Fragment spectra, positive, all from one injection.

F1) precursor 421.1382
58.9952,2
76.0216,25 (C2H6NS+)
84.0444,6 (C4H6NO+)
86.0601,18 (C4H8NO+)
114.0550,16 (C5H8NO2+)
116.0165,7 (C4H6NOS+)
130.0499,3
144.0114,3
162.0219,19 (C5H8NO3S+)
170.0270,3
179.0485,36
187.0536,6
189.0329,10
189.0692,2
215.0482,2
217.0642,2
228.0799,7 (C9H14N3O2S+)
232.0750,23 (C8H14N3O3S+)
233.0590,37 (C8H13N2O4S+)
245.0589,3
256.0752,7 (C10H14N3O3S+)
274.0854,100 (C10H16N3O4S+)
292.0958,10 (C10H18N3O5S+)
308.0909,4 (C10H18N3O6S+)
346.1065,22 (C13H20N3O6S+ (loss of C2H5NO2))
421.1386,11 (C15H25N4O8S+ precursor)
-> Ion C15H25N4O8S+, likely [M+H]+ of C15H24N4O8S; structure open. Likely class: Carboxylic acids and derivatives. Estimated probability 0.97. RT = 5.3 min

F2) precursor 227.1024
55.0544,4 (C4H7+)
57.0700,4 (C4H9+)
62.9162,3
67.0542,3 (C5H7+)
69.0700,6 (C5H9+)
79.0543,4 (C6H7+)
81.0698,5 (C6H9+)
83.0853,9 (C6H11+)
85.0648,5 (C5H9O+)
85.9166,2
90.9765,8
93.0700,5 (C7H9+)
95.0855,10 (C7H11+)
97.1010,3 (C7H13+)
107.0855,3 (C8H11+)
109.1012,6 (C8H13+)
110.9106,3
121.0760,19 (C7H9N2+)
121.1011,4 (C9H13+)
135.1164,4
149.1325,8
153.1273,3
163.0866,50 (C9H11N2O+ (loss of CH2O2 + H2O))
181.0971,59 (C9H13N2O2+ (loss of CH2O2))
191.1793,6
202.0833,3
209.0921,18 (C10H13N2O3+ (loss of H2O))
209.1533,6
221.0119,4
227.1023,100 (C10H15N2O4+ precursor)
-> Ion C10H15N2O4+, likely [M+H]+ of C10H14N2O4; structure open. Estimated probability 0.96. RT = 5.3 min.
Ranked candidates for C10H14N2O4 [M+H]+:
  0.19 O=C(O)CCC1=NCC(CCC(=O)O)=NC1
  0.81 none of these

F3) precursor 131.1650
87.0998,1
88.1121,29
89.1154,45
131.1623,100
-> No annotation. RT = 5.3 min

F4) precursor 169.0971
67.0543,3 (C5H7+)
69.0699,1
71.0491,3 (C4H7O+ (loss of C4H6N2O))
79.0542,2
81.0699,10 (C6H9+ (loss of C2H4N2O2))
83.0490,1
89.0599,5
90.0631,7
93.0699,3
95.0855,7 (C7H11+ (loss of CH2N2O2))
106.9436,3
107.0855,5
108.9591,3
109.0648,9 (C7H9O+ (loss of CH4N2O))
109.0761,38 (C6H9N2+ (loss of C2H4O2))
109.1011,4
111.0442,2
111.0803,2
123.0803,7
123.1169,7
133.1011,2
151.0867,68 (C8H11N2O+ (loss of H2O))
151.1117,4
152.0999,8
169.0972,100 (C8H13N2O2+ precursor)
-> Ion C8H13N2O2+, likely [M+H]+ of C8H12N2O2; structure open. Estimated probability 0.99. RT = 5.3 min

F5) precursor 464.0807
97.0284,4 (C5H5O2+)
136.0618,10 (C5H6N5+ protonated adenine)
162.0774,18 (C7H8N5+)
188.0567,5 (C8H6N5O+)
192.0516,10 (C7H6N5O2+)
206.0672,5 (C8H8N5O2+)
234.0620,6 (C9H8N5O3+)
252.0725,100 (C9H10N5O4+ from *n1cnc2c(NC(CC(=O)O)C(=O)O)ncnc21)
464.0812,8 (C14H19N5O11P+ precursor)
-> [M+H]+, C14H18N5O11P, C(=O)(O)C(CC(=O)O)Nc1ncnc2c1ncn2C1OC(COP(=O)(O)O)C(O)C1O, 2-[[9-[(2S,3S,4R,5R)-3,4-dihydroxy-5-(phosphonooxymethyl)oxolan-2-yl]purin-6-yl]amino]butanedioic acid [level 2] Stereochemistry is not determined. (Nucleosides, nucleotides, and analogues > Purine nucleotides). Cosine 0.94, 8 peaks. RT = 5.4 min

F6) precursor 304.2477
55.0545,4
56.9731,2
69.0700,50 (C5H9+)
72.0808,5
111.1168,100 (C8H15+)
175.1079,4
199.1691,20 (C12H23O2+)
201.9714,3
-> Ion formula C16H34NO4+; adduct and structure open. Likely class: Carboxylic acids and derivatives. Estimated probability 1.00. RT = 5.4 min

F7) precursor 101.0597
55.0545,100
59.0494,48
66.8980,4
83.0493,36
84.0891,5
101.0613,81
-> Not annotated. RT = 5.5 min

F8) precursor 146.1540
58.0654,41 (C3H8N+ (loss of C5H12O))
62.0601,20 (C2H8NO+ (loss of C6H12))
72.0808,7 (C4H10N+ (loss of C4H10O))
73.9951,5
74.0166,5
86.0598,6
86.0964,95 (C5H12N+ (loss of C3H8O))
94.8843,5
104.1069,36 (C5H14NO+ (loss of C3H6))
123.8682,5
128.1430,12 (C8H18N+ (loss of H2O))
139.9538,5
146.1539,100 (C8H20NO+ precursor)
-> Ion C8H20NO+, likely [M+H]+ of C8H19NO; structure open. Likely class: Organonitrogen compounds. Estimated probability 0.86. RT = 5.5 min.
Ranked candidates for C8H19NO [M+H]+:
  0.31 N-ethyl-N-propylpropan-1-amine oxide, CCC[N+]([O-])(CC)CCC
  0.06 CCCC[N+](C)([O-])CCC (in silico)
  0.63 none of these

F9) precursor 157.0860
55.0181,8 (C3H3O+)
55.0545,26 (C4H7+)
57.0337,7 (C3H5O+)
58.0654,15
67.0543,12 (C5H7+ (loss of C3H6O3))
69.0336,7 (C4H5O+ (loss of C4H8O2))
69.0700,56 (C5H9+ (loss of C3H4O3))
71.0492,9 (C4H7O+ (loss of C4H6O2))
74.9634,5
75.0554,12
79.0542,27 (C6H7+ (loss of C2H6O3))
81.0699,22 (C6H9+ (loss of C2H4O3))
83.0491,14 (C5H7O+ (loss of C3H6O2))
83.0855,33 (C6H11+ (loss of C2H2O3))
89.9457,6
91.0544,5 (C7H7+ (loss of CH6O3))
92.9003,7
93.0699,70 (C7H9+ (loss of CH2O2 + H2O))
95.0492,21 (C6H7O+ (loss of C2H6O2))
95.0857,25 (C7H11+ (loss of CH2O3))
97.0284,77 (C5H5O2+ (loss of C3H8O))
97.0648,100 (C6H9O+ (loss of C2H4O2))
97.1011,18
99.0440,11 (C5H7O2+ (loss of C3H6O))
108.0444,11
111.0441,21 (C6H7O2+ (loss of C2H6O))
111.0804,92 (C7H11O+ (loss of CH2O2))
121.0648,20 (C8H9O+ (loss of 2 H2O))
121.1013,23
125.0710,39
139.0392,8
139.0754,93 (C8H11O2+ (loss of H2O))
139.1118,20
157.0843,46 (C8H13O3+ precursor)
-> Ion formula C8H13O3+; adduct and structure open. Estimated probability 1.00. RT = 5.5 min

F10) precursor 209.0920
52.9259,2
59.0495,2
74.0236,17 (C2H4NO2+)
89.0598,2
90.0335,3
93.0699,3
94.0652,100 (C6H8N+ from *c1ccccc1N)
95.0856,5
99.0078,9 (C4H3O3+)
104.0496,5 (C7H6N+)
107.0857,4
109.0650,2
118.0652,19 (C8H8N+ (loss of C2H5NO3))
120.0445,26 (C7H6NO+ from *C(=O)c1ccccc1N)
132.0445,7 (C8H6NO+ (loss of C2H7NO2))
133.0854,3
133.1013,2
136.0758,44 (C8H10NO+ from *CC(=O)c1ccccc1N)
146.0601,64 (C9H8NO+ (loss of CH5NO2))
149.1328,3
150.0551,24 (C8H8NO2+ (loss of C2H5NO))
163.0865,13 (C9H11N2O+ (loss of CH2O2))
163.1484,3
164.0706,6 (C9H10NO2+ (loss of CH3NO))
167.0235,2
173.1337,2
174.0551,39 (C10H8NO2+ (loss of H2O + NH3))
181.0648,3
189.8842,2
191.1434,3
192.0656,74 (C10H10NO3+ (loss of NH3))
209.0917,16 (C10H13N2O3+ precursor)
-> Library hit: Kynurenine; C10H12N2O3; [M+H]+; Nc1ccccc1C(=O)CC(N)C(=O)O. Regioisomers cannot be ruled out by MS2. (Organooxygen compounds). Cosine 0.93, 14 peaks. RT = 5.5 min

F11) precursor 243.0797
69.0699,1 (C5H9+)
74.0061,1 (C2H4NS+)
81.0698,1 (C6H9+)
85.0397,2 (C3H5N2O+)
92.0165,2 (C2H6NOS+)
93.0699,1 (C7H9+)
94.0651,1 (C6H8N+)
95.0856,4 (C7H11+)
97.0397,11 (C4H5N2O+)
105.0698,1 (C8H9+)
107.0856,2 (C8H11+)
110.0963,1 (C7H12N+)
111.0556,1 (C5H7N2O+)
121.0647,1 (C8H9O+)
123.0266,1 (C7H7S+)
135.0804,4 (C9H11O+)
136.0758,1 (C8H10NO+)
137.0419,3 (C8H9S+)
138.0370,1 (C7H8NS+)
138.0914,1 (C8H12NO+)
141.0372,1 (C7H9OS+)
150.0915,2 (C9H12NO+ (loss of CH3NO2S))
153.1023,15 (C8H13N2O+ (loss of C2H2O2S))
155.0526,1 (C8H11OS+ (loss of C2H4N2O2))
163.0866,3 (C9H11N2O+ (loss of CH4O2S))
165.0369,1 (C9H9OS+ (loss of CH6N2O2))
181.0969,2 (C9H13N2O2+ (loss of CH2OS))
182.0633,3 (C9H12NOS+ (loss of CH3NO2))
183.0477,1 (C9H11O2S+ (loss of CH4N2O))
193.0973,1 (C10H13N2O2+ (loss of H2OS))
200.0743,5 (C9H14NO2S+ (loss of HNCO))
213.9079,1
215.0849,15 (C9H15N2O2S+ (loss of CO))
225.0698,1 (C10H13N2O2S+ (loss of H2O))
227.8022,1
243.0798,100 (C10H15N2O3S+ precursor)
-> Ion formula C10H15N2O3S+; adduct and structure open. This ion alone may not settle the call. Estimated probability 0.92. RT = 5.6 min

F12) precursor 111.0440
53.0389,2
55.0181,3
55.0545,62 (C4H7+ (loss of C2O2))
65.0387,19 (C5H5+ (loss of CH2O2))
69.0336,20 (C4H5O+ (loss of C2H2O))
69.0700,4
82.0414,5
83.0491,100 (C5H7O+ (loss of CO))
111.0441,32 (C6H7O2+ precursor)
-> Ion formula C6H7O2+; adduct and structure open. Possibly formed in the source. Estimated probability 1.00. RT = 5.6 min

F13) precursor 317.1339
61.0285,2 (C2H5O2+)
69.0335,2
73.0283,2
85.0284,2
97.0284,6 (C5H5O2+)
115.0388,2
120.0807,5 (C8H10N+)
121.0760,11 (C7H9N2+)
133.0761,3 (C8H9N2+)
135.0551,3 (C7H7N2O+)
145.0762,2 (C9H9N2+)
147.0550,3 (C8H7N2O+)
149.0710,48 (C8H9N2O+)
157.0759,2 (C10H9N2+)
161.0710,22 (C9H9N2O+)
163.0865,2 (C9H11N2O+)
167.0814,2 (C8H11N2O2+)
171.0916,2 (C11H11N2+)
173.0710,4 (C10H9N2O+)
177.0657,6
179.0814,2
187.0867,2
191.0814,7 (C10H11N2O2+)
199.0868,4 (C12H11N2O+)
203.0811,4 (C11H11N2O2+)
207.0766,3 (C10H11N2O3+)
209.0920,2 (C10H13N2O3+)
215.0813,7 (C12H11N2O2+)
217.0973,4 (C12H13N2O2+)
227.0813,7 (C13H11N2O2+ (loss of H10O5))
233.0919,7 (C12H13N2O3+ (loss of CH8O4))
245.0919,27 (C13H13N2O3+ (loss of H8O4))
263.1028,12 (C13H15N2O4+ (loss of 3 H2O))
281.1131,18 (C13H17N2O5+ (loss of 2 H2O))
299.1234,20 (C13H19N2O6+ (loss of H2O))
317.1342,100 (C13H21N2O7+ precursor)
-> Ion C13H21N2O7+, likely [M+H]+ of C13H20N2O7; structure open. Estimated probability 1.00. RT = 5.7 min

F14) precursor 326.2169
53.0683,1
70.0652,19 (C4H8N+)
72.0807,1 (C4H10N+)
73.9025,1
84.0807,1 (C5H10N+)
88.0756,2 (C4H10NO+)
89.0596,2 (C4H9O2+)
114.0914,11 (C6H12NO+)
136.0615,1
148.0161,1
176.1281,27 (C8H18NO3+)
220.1542,12 (C10H22NO4+)
221.0921,2
239.1022,2
242.1926,1
326.2172,100 (C14H32NO7+ precursor)
-> Ion C14H32NO7+, likely [M+H]+ of C14H31NO7; structure open. Estimated probability 0.99. RT = 5.7 min.
Ranked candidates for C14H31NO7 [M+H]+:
  0.39 OCCOCCOCCNCCOCCOCCOCCO
  0.11 2-[bis[2-[2-(2-hydroxyethoxy)ethoxy]ethyl]amino]ethanol, OCCOCCOCCN(CCO)CCOCCOCCO
  0.05 OCCOCCOCCN(CCOCCO)CCOCCO
  0.45 none of these

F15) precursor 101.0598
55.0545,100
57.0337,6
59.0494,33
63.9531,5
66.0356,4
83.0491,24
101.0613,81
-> No confident match or formula. RT = 5.7 min

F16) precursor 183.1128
96.0808,3
109.0760,3
137.1074,23 (C8H13N2+ (loss of CH2O2))
165.1023,100 (C9H13N2O+ (loss of H2O))
183.1128,69 (C9H15N2O2+ precursor)
-> Ion C9H15N2O2+, likely [M+H]+ of C9H14N2O2; structure open. Likely class: Azoles. Estimated probability 0.99. RT = 5.7 min

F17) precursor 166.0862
59.9406,3
77.9510,4
89.0597,100
90.9477,3
91.9667,5
93.9459,4
107.0702,5
108.0888,3
108.9581,3
109.9772,5
120.0808,22 (C8H10N+ (loss of CH2O2))
121.0842,4
122.0875,17
133.0860,10
150.0916,2
151.0965,57
153.9670,4
-> Ion C9H12NO2+, likely [M+H]+ of C9H11NO2; structure open. Estimated probability 0.97. RT = 5.8 min.
Ranked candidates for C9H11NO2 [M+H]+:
  0.25 Phenylalanine, NC(Cc1ccccc1)C(=O)O
  0.75 none of these

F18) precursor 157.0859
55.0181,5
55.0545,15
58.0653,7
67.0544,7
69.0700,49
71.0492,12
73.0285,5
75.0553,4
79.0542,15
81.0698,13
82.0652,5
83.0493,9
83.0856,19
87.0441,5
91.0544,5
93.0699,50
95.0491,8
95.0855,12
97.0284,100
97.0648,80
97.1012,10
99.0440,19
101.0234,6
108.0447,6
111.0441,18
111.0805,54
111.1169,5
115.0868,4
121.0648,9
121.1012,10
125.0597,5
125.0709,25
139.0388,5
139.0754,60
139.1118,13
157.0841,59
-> Not annotated. RT = 5.8 min

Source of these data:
Instrument: Q Exactive HF
Preparation in this study: Reverse phase Acquity HSS T3 column (2.1 x 150 mm, 1.8 um); A water with 0.1% formic acid, B methanol; Q Exactive HF, data dependent MS/MS, positive mode.
Run type: pooled QC
Method: reverse phase, positive mode, data dependent acquisition, Q Exactive HF
Data set: Komagataella phaffii metabolites RP MeOH
Keywords: yeast, RP, metabolites
